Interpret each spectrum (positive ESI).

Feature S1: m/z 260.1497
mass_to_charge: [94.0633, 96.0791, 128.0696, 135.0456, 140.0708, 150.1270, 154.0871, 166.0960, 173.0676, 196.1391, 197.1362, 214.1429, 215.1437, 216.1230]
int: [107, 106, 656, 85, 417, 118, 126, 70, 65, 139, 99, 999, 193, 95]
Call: Ion formula C12H22NO5+; adduct and structure open. tR 0.6 min.
Peaks: m/z 128.0696 C6H10NO2+ (loss of C6H12O3) | m/z 140.0708 C7H10NO2+ (loss of C5H12O3) | m/z 150.1270 C10H16N+ (loss of C2H6O5) | m/z 214.1429 C11H20NO3+ (loss of CH2O2) | m/z 216.1230 C10H18NO4+ (loss of C2H4O)

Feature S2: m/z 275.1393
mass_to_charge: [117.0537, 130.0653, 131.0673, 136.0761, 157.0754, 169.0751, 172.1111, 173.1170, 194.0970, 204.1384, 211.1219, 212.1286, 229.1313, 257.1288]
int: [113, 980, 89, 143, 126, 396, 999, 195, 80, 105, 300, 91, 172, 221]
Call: Likely formula C15H18N2O3 ([M+H]+, ion C15H19N2O3+). tR 2.9 min.
Peaks: m/z 117.0537 C5H9O3+ (loss of C10H10N2) | m/z 130.0653 C9H8N+ (loss of C6H11NO3) | m/z 136.0761 C8H10NO+ (loss of C7H9NO2) | m/z 157.0754 C10H9N2+ (loss of C5H10O3) | m/z 169.0751 C11H9N2+ (loss of C4H10O3) | m/z 172.1111 C12H14N+ (loss of C3H5NO3) | m/z 204.1384 C13H18NO+ (loss of C2HNO2) | m/z 211.1219 C14H15N2+ (loss of CH2O2 + H2O) | m/z 257.1288 C15H17N2O2+ (loss of H2O)

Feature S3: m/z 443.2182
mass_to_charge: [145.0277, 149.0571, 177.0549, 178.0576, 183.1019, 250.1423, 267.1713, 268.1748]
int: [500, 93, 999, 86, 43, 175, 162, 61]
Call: Ion formula C24H31N2O6+; adduct and structure open. Likely class: Cinnamic acids and derivatives. tR 3.9 min.
Peaks: m/z 145.0277 C9H5O2+ | m/z 177.0549 C10H9O3+ | m/z 183.1019 C10H15O3+ | m/z 250.1423 C14H20NO3+ (loss of C10H11NO3)

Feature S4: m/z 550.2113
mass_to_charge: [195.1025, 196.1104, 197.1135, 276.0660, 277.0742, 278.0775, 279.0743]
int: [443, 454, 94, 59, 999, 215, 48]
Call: Formula C26H25F2N9O3 ([M+H]+), rings plus double bonds: 18. No structure assigned. tR 5.2 min.

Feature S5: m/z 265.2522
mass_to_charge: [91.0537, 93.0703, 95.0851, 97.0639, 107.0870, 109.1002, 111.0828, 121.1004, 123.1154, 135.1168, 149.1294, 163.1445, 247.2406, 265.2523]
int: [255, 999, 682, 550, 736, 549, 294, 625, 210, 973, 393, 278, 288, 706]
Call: Ion formula C18H33O+; adduct and structure open. tR 8.0 min.
Peaks: m/z 91.0537 C7H7+ (loss of C11H26O) | m/z 93.0703 C7H9+ (loss of C11H24O) | m/z 95.0851 C7H11+ (loss of C11H22O) | m/z 97.0639 C6H9O+ (loss of C12H24) | m/z 109.1002 C8H13+ (loss of C10H20O) | m/z 121.1004 C9H13+ (loss of C9H20O) | m/z 135.1168 C10H15+ (loss of C8H18O) | m/z 247.2406 C18H31+ (loss of H2O) | m/z 265.2523 C18H33O+ precursor

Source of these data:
Source: Mus musculus
Mass spectrometer: impact
Health: healthy
Extract: methanol-water (1:1)
Material: caecum tissue
Method: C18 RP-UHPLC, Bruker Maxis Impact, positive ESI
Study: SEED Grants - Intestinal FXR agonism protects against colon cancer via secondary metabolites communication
